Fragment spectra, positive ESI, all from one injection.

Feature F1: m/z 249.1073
{"mz": [136.0480,137.0510,137.0711,138.0548], "i": [1000,45,111,119], "label": ["C4H7N3NaO+","","",""]}
The ion is C8H14N6NaO2+. This ion alone may not settle the call. Confidence 0.97. Retention time: 16 s.

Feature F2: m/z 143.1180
{"mz": [67.0179,68.0489,69.0349,70.0649,74.0596,81.0440,82.0656,83.0605,84.0808,85.0589,85.0834,86.0612,86.0945,87.0445,95.0602,96.0783,97.0785,98.0958,99.1000,100.0747,110.0974,114.0911,125.1079,126.1141,130.0717,143.1180], "i": [206,37,32,183,26,33,51,38,960,976,64,144,23,32,94,58,56,1000,111,29,47,194,424,70,23,637], "label": ["C4H3O+ (loss of C3H12N2)","","","C4H8N+ (loss of C3H7NO)","","","C5H8N+ (loss of C2H7NO)","","C5H10N+ (loss of C2H5NO)","","","","","","C5H7N2+ (loss of C2H8O)","","","C6H12N+ (loss of CH3NO)","","","","C6H12NO+ (loss of CH3N)","C7H13N2+ (loss of H2O)","","","C7H15N2O+ precursor"]}
The ion is C7H15N2O+. Confidence 0.99. Retention time: 17 s.

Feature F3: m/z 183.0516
{"mz": [65.0383,70.0409,91.0534,95.0596,96.0203,96.0445,97.0469,98.0355,100.0755,108.0459,123.0439,124.0169,124.0753,126.0300,128.0454,135.0553,136.0747,138.0313,138.0508,140.0466,148.0396,149.0443,152.0092,155.0566,165.0402,166.0515,167.0456,183.0517], "i": [42,58,63,127,304,313,46,99,58,41,58,118,431,788,122,41,76,57,49,72,456,63,323,1000,113,87,102,562], "label": ["","","","C5H7N2+ (loss of CN2O3)","","C5H6NO+ (loss of CHN3O2)","","C3H4N3O+ (loss of C3H3NO2)","","","","","","C4H4N3O2+ (loss of C2H3NO)","C4H6N3O2+ (loss of C2HNO)","","","","","","","","","C5H7N4O2+ (loss of CO)","C6H5N4O2+ (loss of H2O)","","","C6H7N4O3+ precursor"]}
Likely formula C6H6N4O3 ([M+H]+, ion C6H7N4O3+). Confidence 0.97. Retention time: 25 s.
Chance of each structure for C6H6N4O3 [M+H]+: 1-methyluric acid, Cn1c(=O)[nH]c2[nH]c(=O)[nH]c2c1=O (0.48); CN1C(=O)NC(=N)C(=NC=O)C1=O (0.13); 2-methoxy-7,9-dihydro-1H-purine-6,8-dione, COc1nc2[nH]c(=O)[nH]c2c(=O)[nH]1 (0.05); not listed (0.34)

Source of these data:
Sample origin: Homo sapiens
Mass spectrometer: maXis
Sample: method: C18 RP-UHPLC, positive, Bruker maXis Impact; treatment: after probiotic supplement; clinical group: pregnant; material: urine
Data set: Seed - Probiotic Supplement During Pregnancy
Keywords: vaginal swabs, rectal swabs, urine, probiotic, pregnant
